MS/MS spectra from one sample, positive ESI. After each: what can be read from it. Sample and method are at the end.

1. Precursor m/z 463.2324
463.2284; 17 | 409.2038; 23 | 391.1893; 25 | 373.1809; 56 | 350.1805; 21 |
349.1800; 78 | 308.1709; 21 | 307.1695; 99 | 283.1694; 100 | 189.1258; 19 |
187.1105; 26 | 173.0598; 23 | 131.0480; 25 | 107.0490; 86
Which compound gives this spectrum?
Likely formula C25H34O8 ([M+H]+, ion C25H35O8+). It comes off at 3.8 min.
Annotated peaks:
107.0490 C7H7O+
131.0480 C9H7O+
173.0598 C11H9O2+
187.1105 C13H15O+
189.1258 C13H17O+
283.1694 C19H23O2+
349.1800 C23H25O3+
373.1809 C25H25O3+ (loss of H10O5)
391.1893 C25H27O4+ (loss of H8O4)
463.2284 C25H35O8+ (precursor)
Ranked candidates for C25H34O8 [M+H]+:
0.10 OCC1OC(OC(CCCCc2ccc(O)cc2)CCc2ccc(O)cc2)C(O)C(O)C1O
0.90 something else

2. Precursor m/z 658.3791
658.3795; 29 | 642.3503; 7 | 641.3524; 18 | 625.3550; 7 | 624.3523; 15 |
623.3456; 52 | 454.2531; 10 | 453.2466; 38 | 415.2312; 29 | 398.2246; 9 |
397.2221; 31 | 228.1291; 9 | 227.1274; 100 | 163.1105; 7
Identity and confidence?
Likely formula C33H52O12 ([M+NH4]+, ion C33H56NO12+). It comes off at 5.8 min.
Annotated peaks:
163.1105 C11H15O+
227.1274 C12H19O4+
397.2221 C21H33O7+
415.2312 C21H35O8+
453.2466 C24H37O8+
454.2531 C24H38O8+•
623.3456 C33H51O11+ (loss of H2O + NH3)
624.3523 C33H52O11+•
641.3524 C33H53O12+ (loss of NH3)
642.3503 C32H52NO12+ (loss of CH4)
658.3795 C33H56NO12+ (precursor)

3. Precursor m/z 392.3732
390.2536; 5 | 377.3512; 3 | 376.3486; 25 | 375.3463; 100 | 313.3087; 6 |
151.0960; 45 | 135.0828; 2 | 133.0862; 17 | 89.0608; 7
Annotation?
Likely formula C22H46O4 ([M+NH4]+, ion C22H50NO4+). It comes off at 8.3 min.
Annotated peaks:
151.0960 C6H15O4+
313.3087 C20H41O2+ (loss of C2H9NO2)
375.3463 C22H47O4+ (loss of NH3)
Ranked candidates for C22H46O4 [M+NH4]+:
0.46 2-[2-(2-hexadecoxyethoxy)ethoxy]ethanol, CCCCCCCCCCCCCCCCOCCOCCOCCO
0.54 something else

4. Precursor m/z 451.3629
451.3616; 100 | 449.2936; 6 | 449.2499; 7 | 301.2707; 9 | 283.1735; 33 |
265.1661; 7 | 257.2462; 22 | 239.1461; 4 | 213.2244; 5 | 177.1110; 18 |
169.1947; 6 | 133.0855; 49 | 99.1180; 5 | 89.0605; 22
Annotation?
Likely formula C24H50O7 ([M+H]+, ion C24H51O7+). Likely class: Organooxygen compounds. It comes off at 6.2 min.
Annotated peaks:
169.1947 C12H25+
257.2462 C16H33O2+
265.1661 C12H25O6+
283.1735 C12H27O7+
451.3616 C24H51O7+ (precursor)
Ranked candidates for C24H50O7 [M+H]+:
0.46 Hexaethylene glycol monododecyl ether, CCCCCCCCCCCCOCCOCCOCCOCCOCCOCCO
0.54 something else

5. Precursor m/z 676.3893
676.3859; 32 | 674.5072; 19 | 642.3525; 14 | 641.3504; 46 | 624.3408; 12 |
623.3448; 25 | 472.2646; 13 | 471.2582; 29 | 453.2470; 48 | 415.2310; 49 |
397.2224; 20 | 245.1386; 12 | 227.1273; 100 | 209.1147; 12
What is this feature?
Likely formula C33H54O13 ([M+NH4]+, ion C33H58NO13+). It comes off at 5.5 min.
Annotated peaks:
227.1273 C12H19O4+
245.1386 C12H21O5+
397.2224 C21H33O7+
415.2310 C21H35O8+
453.2470 C24H37O8+
471.2582 C24H39O9+
472.2646 C24H40O9+•
623.3448 C33H51O11+ (loss of 2 H2O + NH3)
624.3408 C32H50NO11+ (loss of CH8O2)
641.3504 C33H53O12+ (loss of H2O + NH3)
676.3859 C33H58NO13+ (precursor)

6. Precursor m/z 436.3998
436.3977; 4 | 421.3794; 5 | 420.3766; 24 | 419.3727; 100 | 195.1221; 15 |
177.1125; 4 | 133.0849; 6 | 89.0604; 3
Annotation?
Likely formula C24H50O5 ([M+NH4]+, ion C24H54NO5+). Likely class: Organooxygen compounds. It comes off at 8.3 min.
Annotated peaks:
195.1221 C8H19O5+
419.3727 C24H51O5+ (loss of NH3)
436.3977 C24H54NO5+ (precursor)
Ranked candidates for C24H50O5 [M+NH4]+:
0.50 2-[2-[2-(2-hexadecoxyethoxy)ethoxy]ethoxy]ethanol, CCCCCCCCCCCCCCCCOCCOCCOCCOCCO
0.50 something else

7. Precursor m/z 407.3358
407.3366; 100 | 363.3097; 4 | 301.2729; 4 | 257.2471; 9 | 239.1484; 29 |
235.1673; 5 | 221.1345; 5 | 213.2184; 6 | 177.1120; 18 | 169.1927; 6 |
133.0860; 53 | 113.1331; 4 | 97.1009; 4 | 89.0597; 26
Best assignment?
Level 3: C22H46O6 | [M+H]+ | Laureth-5 or isomer | CCCCCCCCCCCCOCCOCCOCCOCCOCCO Branching and double-bond position are not determined by this spectrum. Compound class: Organooxygen compounds. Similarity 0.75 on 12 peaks. It comes off at 6.2 min.
Annotated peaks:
97.1009 C7H13+
113.1331 C8H17+
239.1484 C10H23O6+
407.3366 C22H47O6+ (precursor)

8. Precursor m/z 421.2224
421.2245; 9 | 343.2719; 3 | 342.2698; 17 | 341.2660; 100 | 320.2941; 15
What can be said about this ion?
Likely formula C18H38O7S ([M+Na]+, ion C18H38NaO7S+). Likely class: Organic sulfuric acids and derivatives. It comes off at 6.0 min.
Annotated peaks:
341.2660 C18H38NaO4+ (loss of SO3)
421.2245 C18H38NaO7S+ (precursor)
Ranked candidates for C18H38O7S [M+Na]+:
0.46 2-[2-(2-dodecoxyethoxy)ethoxy]ethyl hydrogen sulfate, CCCCCCCCCCCCOCCOCCOCCOS(=O)(=O)O
0.54 something else

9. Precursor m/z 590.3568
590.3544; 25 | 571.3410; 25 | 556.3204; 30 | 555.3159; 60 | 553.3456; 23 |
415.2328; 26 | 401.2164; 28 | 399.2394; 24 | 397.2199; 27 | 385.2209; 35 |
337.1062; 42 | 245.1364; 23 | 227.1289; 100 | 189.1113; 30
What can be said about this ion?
No annotation. It comes off at 5.7 min.

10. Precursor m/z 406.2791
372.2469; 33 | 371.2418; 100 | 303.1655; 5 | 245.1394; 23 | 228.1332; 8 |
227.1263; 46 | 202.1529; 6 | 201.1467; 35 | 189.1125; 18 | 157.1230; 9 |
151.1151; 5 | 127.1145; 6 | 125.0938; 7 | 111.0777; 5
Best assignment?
Composition C20H40NO7+; not identified further. Another ion of the same compound would help confirm this. It comes off at 5.7 min.
Annotated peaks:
157.1230 C9H17O2+
189.1125 C9H17O4+
201.1467 C11H21O3+
245.1394 C12H21O5+
371.2418 C20H35O6+ (loss of H2O + NH3)

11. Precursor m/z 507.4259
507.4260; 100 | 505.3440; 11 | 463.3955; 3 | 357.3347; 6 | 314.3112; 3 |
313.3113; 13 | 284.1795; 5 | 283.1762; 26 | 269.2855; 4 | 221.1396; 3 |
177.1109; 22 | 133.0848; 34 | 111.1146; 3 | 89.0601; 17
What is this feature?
Likely formula C28H58O7 ([M+H]+, ion C28H59O7+). Likely class: Organooxygen compounds. It comes off at 8.2 min.
Annotated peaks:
269.2855 C18H37O+
283.1762 C12H27O7+
313.3113 C20H41O2+
357.3347 C22H45O3+
463.3955 C26H55O6+ (loss of C2H4O)
507.4260 C28H59O7+ (precursor)
Ranked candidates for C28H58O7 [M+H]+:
0.38 CCCCCCCCCCCCCCCCOCCOCCOCCOCCOCCOCCO
0.62 something else

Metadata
Study organism: Homo sapiens
MS platform: maXis
Study design: Skin swabs from people with psoriasis and healthy volunteers were sampled at several body sites (leg, arm, back, hand) to map skin molecules. The design compares psoriasis with healthy skin and includes swab blanks, buffer blanks and QC mixes.
Preparation in this study: Skin swabs extracted and analysed by untargeted LC-MS/MS on a maXis QTOF instrument.
Data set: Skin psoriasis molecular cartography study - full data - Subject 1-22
Tags: Skin, Psoriasis
